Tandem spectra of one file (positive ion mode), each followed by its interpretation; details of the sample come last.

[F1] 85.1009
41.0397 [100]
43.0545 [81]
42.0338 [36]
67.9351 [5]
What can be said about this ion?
Ion formula C6H13+; adduct and structure open. (p = 0.92). Eluted at 115.1 min.
Peak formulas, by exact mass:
  m/z 41.0397 C3H5+ (loss of C3H8)
  m/z 43.0545 C3H7+ (loss of C3H6)

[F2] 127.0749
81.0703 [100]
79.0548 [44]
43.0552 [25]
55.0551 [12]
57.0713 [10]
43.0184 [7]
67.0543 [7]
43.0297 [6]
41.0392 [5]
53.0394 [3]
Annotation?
Ion formula C7H11O2+; adduct and structure open. (p = 1.00). Eluted at 114.9 min.
Peak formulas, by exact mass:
  m/z 41.0392 C3H5+ (loss of C4H6O2)
  m/z 43.0184 C2H3O+ (loss of C5H8O)
  m/z 43.0552 C3H7+ (loss of C4H4O2)
  m/z 55.0551 C4H7+ (loss of C3H4O2)
  m/z 67.0543 C5H7+ (loss of C2H4O2)
  m/z 79.0548 C6H7+ (loss of CH4O2)
  m/z 81.0703 C6H9+ (loss of CH2O2)

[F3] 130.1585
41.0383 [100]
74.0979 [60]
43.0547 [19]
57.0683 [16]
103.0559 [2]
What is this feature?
Ion formula C8H20N+; adduct and structure open. (p = 1.00). Eluted at 115.4 min.
Peak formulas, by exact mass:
  m/z 41.0383 C3H5+ (loss of C5H15N)
  m/z 43.0547 C3H7+ (loss of C5H13N)

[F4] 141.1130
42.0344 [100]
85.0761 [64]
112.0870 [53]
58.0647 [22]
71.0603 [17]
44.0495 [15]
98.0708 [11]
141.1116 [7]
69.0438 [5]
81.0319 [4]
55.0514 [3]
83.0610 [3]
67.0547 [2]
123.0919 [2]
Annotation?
[M+H]+ of Methenamine (C6H12N4); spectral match. C1N2CN3CN1CN(C2)C3. Eluted at 115.0 min.
Peak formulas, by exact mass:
  m/z 42.0344 C2H4N+ (loss of C4H9N3)
  m/z 44.0495 C2H6N+ (loss of C4H7N3)
  m/z 58.0647 C3H8N+ (loss of C3H5N3)
  m/z 69.0438 C3H5N2+ (loss of C3H8N2)
  m/z 71.0603 C3H7N2+ (loss of C3H6N2)
  m/z 83.0610 C4H7N2+ (loss of C2H6N2)
  m/z 85.0761 C4H9N2+ (loss of C2H4N2)
  m/z 98.0708 C4H8N3+ (loss of C2H5N)
  m/z 112.0870 C5H10N3+ (loss of CH3N)

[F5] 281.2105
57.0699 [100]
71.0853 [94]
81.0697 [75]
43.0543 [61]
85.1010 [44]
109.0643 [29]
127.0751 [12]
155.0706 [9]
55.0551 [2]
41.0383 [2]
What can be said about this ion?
Ion formula C17H29O3+; adduct and structure open. (p = 0.99). Eluted at 115.3 min.
Peak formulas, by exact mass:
  m/z 43.0543 C3H7+
  m/z 57.0699 C4H9+
  m/z 71.0853 C5H11+
  m/z 81.0697 C6H9+
  m/z 85.1010 C6H13+
  m/z 109.0643 C7H9O+
  m/z 127.0751 C7H11O2+
  m/z 155.0706 C8H11O3+

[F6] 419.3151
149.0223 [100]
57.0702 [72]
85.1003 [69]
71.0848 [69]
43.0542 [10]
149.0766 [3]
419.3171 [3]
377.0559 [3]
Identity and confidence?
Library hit: Bis(3,5,5-trimethylhexyl) phthalate; C26H42O4; [M+H]+; CC(CCOC(=O)c1ccccc1C(=O)OCCC(C)CC(C)(C)C)CC(C)(C)C. Isomers are not excluded. Eluted at 115.4 min.
Peak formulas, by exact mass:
  m/z 43.0542 C3H7+
  m/z 57.0702 C4H9+
  m/z 71.0848 C5H11+
  m/z 85.1003 C6H13+
  m/z 149.0223 C8H5O3+
  m/z 419.3171 C26H43O4+ precursor

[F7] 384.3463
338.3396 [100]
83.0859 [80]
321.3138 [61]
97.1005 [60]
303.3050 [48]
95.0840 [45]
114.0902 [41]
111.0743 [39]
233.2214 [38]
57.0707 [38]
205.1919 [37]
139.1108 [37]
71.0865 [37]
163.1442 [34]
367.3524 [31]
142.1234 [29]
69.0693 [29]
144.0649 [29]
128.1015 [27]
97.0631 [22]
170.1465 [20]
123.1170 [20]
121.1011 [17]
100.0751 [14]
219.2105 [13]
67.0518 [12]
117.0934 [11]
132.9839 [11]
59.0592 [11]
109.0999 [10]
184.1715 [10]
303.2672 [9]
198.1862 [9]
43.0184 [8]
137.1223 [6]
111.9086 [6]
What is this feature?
Ion formula C23H46NO3+; adduct and structure open. (p = 1.00). Eluted at 115.1 min.
Peak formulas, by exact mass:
  m/z 43.0184 C2H3O+
  m/z 57.0707 C4H9+
  m/z 69.0693 C5H9+
  m/z 71.0865 C5H11+
  m/z 83.0859 C6H11+
  m/z 97.1005 C7H13+
  m/z 100.0751 C5H10NO+
  m/z 121.1011 C9H13+
  m/z 123.1170 C9H15+
  m/z 139.1108 C9H15O+
  m/z 142.1234 C8H16NO+
  m/z 144.0649 C6H10NO3+
  m/z 198.1862 C12H24NO+
  m/z 303.2672 C21H35O+ (loss of C2H11NO2)
  m/z 303.3050 C22H39+ (loss of CH7NO3)
  m/z 321.3138 C22H41O+ (loss of CH5NO2)
  m/z 338.3396 C22H44NO+ (loss of CH2O2)

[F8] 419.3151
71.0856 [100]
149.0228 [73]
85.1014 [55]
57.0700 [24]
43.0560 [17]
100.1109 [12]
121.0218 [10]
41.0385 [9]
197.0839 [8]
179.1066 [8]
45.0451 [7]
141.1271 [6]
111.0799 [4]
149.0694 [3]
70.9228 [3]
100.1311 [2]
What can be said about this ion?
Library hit: Bis(3,5,5-trimethylhexyl) phthalate; C26H42O4; [M+H]+; CC(CCOC(=O)c1ccccc1C(=O)OCCC(C)CC(C)(C)C)CC(C)(C)C. Stereochemistry is not determined. Eluted at 115.4 min.
Peak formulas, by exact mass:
  m/z 57.0700 C4H9+
  m/z 71.0856 C5H11+
  m/z 85.1014 C6H13+
  m/z 149.0228 C8H5O3+

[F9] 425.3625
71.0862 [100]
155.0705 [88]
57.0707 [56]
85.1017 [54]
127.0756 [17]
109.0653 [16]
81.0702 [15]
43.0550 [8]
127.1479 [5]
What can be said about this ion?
Level 2: DINCH | C26H48O4 | [M+H]+ | CC(C)CCCCCCOC(=O)C1CCCCC1C(=O)OCCCCCCC(C)C. Eluted at 115.4 min.
Peak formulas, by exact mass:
  m/z 57.0707 C4H9+ from *CC(C)C
  m/z 71.0862 C5H11+ from *CCC(C)C
  m/z 81.0702 C6H9+
  m/z 85.1017 C6H13+ from *CCCC(C)C
  m/z 109.0653 C7H9O+
  m/z 127.0756 C7H11O2+
  m/z 127.1479 C9H19+ from *CCCCCCC(C)C
  m/z 155.0705 C8H11O3+

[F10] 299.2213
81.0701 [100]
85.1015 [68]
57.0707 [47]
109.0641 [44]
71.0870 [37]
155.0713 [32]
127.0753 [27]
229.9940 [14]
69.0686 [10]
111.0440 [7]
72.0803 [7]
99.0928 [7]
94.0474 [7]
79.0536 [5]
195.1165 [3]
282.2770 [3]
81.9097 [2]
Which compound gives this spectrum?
Ion C17H31O4+, likely [M+H]+ of C17H30O4; structure open. (p = 0.97). Eluted at 115.1 min.
Peak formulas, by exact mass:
  m/z 57.0707 C4H9+
  m/z 79.0536 C6H7+
  m/z 81.0701 C6H9+
  m/z 85.1015 C6H13+
  m/z 109.0641 C7H9O+
  m/z 111.0440 C6H7O2+
  m/z 127.0753 C7H11O2+
  m/z 155.0713 C8H11O3+
Possible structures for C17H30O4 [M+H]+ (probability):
  2-(7-methyloctoxycarbonyl)cyclohexane-1-carboxylic acid, CC(C)CCCCCCOC(=O)C1CCCCC1C(=O)O (in silico) 7%
  Mono-isononyl-cyclohexane-1,2-dicarboxylate, CCCCC(C)CCCOC(=O)C1CCCCC1C(=O)O 5%
  none of these 88%

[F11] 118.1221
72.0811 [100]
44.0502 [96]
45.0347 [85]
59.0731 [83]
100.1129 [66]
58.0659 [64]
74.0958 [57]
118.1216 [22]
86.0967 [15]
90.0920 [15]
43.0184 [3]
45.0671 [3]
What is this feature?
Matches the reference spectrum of N,N-Diethylethanolamine. Formula C6H15NO, ion [M+H]+, structure C(C)N(CC)CCO. Eluted at 115.1 min.
Peak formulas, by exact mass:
  m/z 44.0502 C2H6N+ (loss of C4H10O)
  m/z 45.0347 C2H5O+ (loss of C4H11N)
  m/z 58.0659 C3H8N+ (loss of C3H8O)
  m/z 72.0811 C4H10N+ (loss of C2H6O)
  m/z 74.0958 C4H12N+ (loss of C2H4O)
  m/z 100.1129 C6H14N+ (loss of H2O)
  m/z 118.1216 C6H16NO+ precursor

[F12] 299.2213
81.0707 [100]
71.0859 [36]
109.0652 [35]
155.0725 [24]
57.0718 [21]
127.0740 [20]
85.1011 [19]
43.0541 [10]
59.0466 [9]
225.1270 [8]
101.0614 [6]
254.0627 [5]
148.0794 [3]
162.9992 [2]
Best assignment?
Ion C17H31O4+, likely [M+H]+ of C17H30O4; structure open. (p = 0.99). Eluted at 115.1 min.
Peak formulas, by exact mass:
  m/z 43.0541 C3H7+
  m/z 71.0859 C5H11+
  m/z 81.0707 C6H9+
  m/z 85.1011 C6H13+
  m/z 109.0652 C7H9O+
Possible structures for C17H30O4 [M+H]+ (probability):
  2-(7-methyloctoxycarbonyl)cyclohexane-1-carboxylic acid, CC(C)CCCCCCOC(=O)C1CCCCC1C(=O)O (in silico) 7%
  Mono-isononyl-cyclohexane-1,2-dicarboxylate, CCCCC(C)CCCOC(=O)C1CCCCC1C(=O)O 5%
  none of these 88%

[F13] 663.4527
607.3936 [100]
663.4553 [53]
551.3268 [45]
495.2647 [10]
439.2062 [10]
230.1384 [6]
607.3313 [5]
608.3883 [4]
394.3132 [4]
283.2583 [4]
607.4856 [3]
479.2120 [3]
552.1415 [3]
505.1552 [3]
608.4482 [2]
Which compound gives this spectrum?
[M+H]+ of C42H63O4P: Tris(2,4-di-tert-butylphenyl)phosphate, CC(C)(C)c1ccc(OP(=O)(Oc2ccc(C(C)(C)C)cc2C(C)(C)C)Oc2ccc(C(C)(C)C)cc2C(C)(C)C)c(C(C)(C)C)c1. (p = 0.91). Eluted at 115.4 min.
Peak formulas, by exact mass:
  m/z 439.2062 C26H32O4P+
  m/z 495.2647 C30H40O4P+
  m/z 551.3268 C34H48O4P+
  m/z 607.3936 C38H56O4P+ (loss of C4H8)
  m/z 663.4553 C42H64O4P+ precursor
Possible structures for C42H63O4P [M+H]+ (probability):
  Tris(2,4-di-tert-butylphenyl)phosphate, CC(C)(C)c1ccc(OP(=O)(Oc2ccc(C(C)(C)C)cc2C(C)(C)C)Oc2ccc(C(C)(C)C)cc2C(C)(C)C)c(C(C)(C)C)c1 91%
  none of these 9%

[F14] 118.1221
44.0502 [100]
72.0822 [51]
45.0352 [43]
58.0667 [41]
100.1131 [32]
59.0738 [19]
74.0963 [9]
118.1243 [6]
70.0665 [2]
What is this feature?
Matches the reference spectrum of N,N-Diethylethanolamine. Formula C6H15NO, ion [M+H]+, structure CCN(CC)CCO. Eluted at 115.1 min.
Peak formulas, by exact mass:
  m/z 44.0502 C2H6N+ (loss of C4H10O)
  m/z 74.0963 C4H12N+ (loss of C2H4O)
  m/z 100.1131 C6H14N+ (loss of H2O)

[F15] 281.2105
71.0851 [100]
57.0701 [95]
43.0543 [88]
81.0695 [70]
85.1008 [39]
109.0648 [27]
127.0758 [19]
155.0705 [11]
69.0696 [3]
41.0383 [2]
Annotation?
Ion formula C17H29O3+; adduct and structure open. (p = 0.99). Eluted at 115.3 min.
Peak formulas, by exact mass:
  m/z 43.0543 C3H7+
  m/z 57.0701 C4H9+
  m/z 71.0851 C5H11+
  m/z 81.0695 C6H9+
  m/z 85.1008 C6H13+
  m/z 109.0648 C7H9O+
  m/z 127.0758 C7H11O2+
  m/z 155.0705 C8H11O3+

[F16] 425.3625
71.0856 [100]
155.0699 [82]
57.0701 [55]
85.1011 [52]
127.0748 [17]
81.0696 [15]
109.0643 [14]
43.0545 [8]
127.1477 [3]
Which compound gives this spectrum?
[M+H]+, C26H48O4, CC(C)CCCCCCOC(=O)C1CCCCC1C(=O)OCCCCCCC(C)C, DINCH [level 2]. Eluted at 115.4 min.
Peak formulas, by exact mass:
  m/z 57.0701 C4H9+ from *CC(C)C
  m/z 71.0856 C5H11+ from *CCC(C)C
  m/z 81.0696 C6H9+
  m/z 85.1011 C6H13+ from *CCCC(C)C
  m/z 109.0643 C7H9O+
  m/z 127.0748 C7H11O2+
  m/z 127.1477 C9H19+ from *CCCCCCC(C)C
  m/z 155.0699 C8H11O3+

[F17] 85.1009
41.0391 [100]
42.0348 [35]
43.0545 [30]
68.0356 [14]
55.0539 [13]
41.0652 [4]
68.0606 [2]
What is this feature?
Ion formula C6H13+; adduct and structure open. (p = 0.92). Eluted at 115.2 min.
Peak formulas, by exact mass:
  m/z 41.0391 C3H5+ (loss of C3H8)
  m/z 43.0545 C3H7+ (loss of C3H6)
  m/z 55.0539 C4H7+ (loss of C2H6)
Possible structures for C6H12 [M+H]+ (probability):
  4-Methyl-1-pentene, C=CCC(C)C 15%
  none of these 85%

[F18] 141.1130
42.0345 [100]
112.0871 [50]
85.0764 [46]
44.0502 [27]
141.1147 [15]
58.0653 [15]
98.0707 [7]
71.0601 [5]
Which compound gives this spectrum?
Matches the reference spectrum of Methenamine. Formula C6H12N4, ion [M+H]+, structure C1N2CN3CN1CN(C2)C3. Eluted at 115.0 min.
Peak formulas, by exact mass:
  m/z 42.0345 C2H4N+ (loss of C4H9N3)
  m/z 44.0502 C2H6N+ (loss of C4H7N3)
  m/z 58.0653 C3H8N+ (loss of C3H5N3)
  m/z 71.0601 C3H7N2+ (loss of C3H6N2)
  m/z 85.0764 C4H9N2+ (loss of C2H4N2)
  m/z 98.0707 C4H8N3+ (loss of C2H5N)
  m/z 112.0871 C5H10N3+ (loss of CH3N)
  m/z 141.1147 C6H13N4+ precursor

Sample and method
Source: Homo sapiens
Mass spectrometer: 6545 Q-TOF LC/MS
This injection: blank or medium control
Study: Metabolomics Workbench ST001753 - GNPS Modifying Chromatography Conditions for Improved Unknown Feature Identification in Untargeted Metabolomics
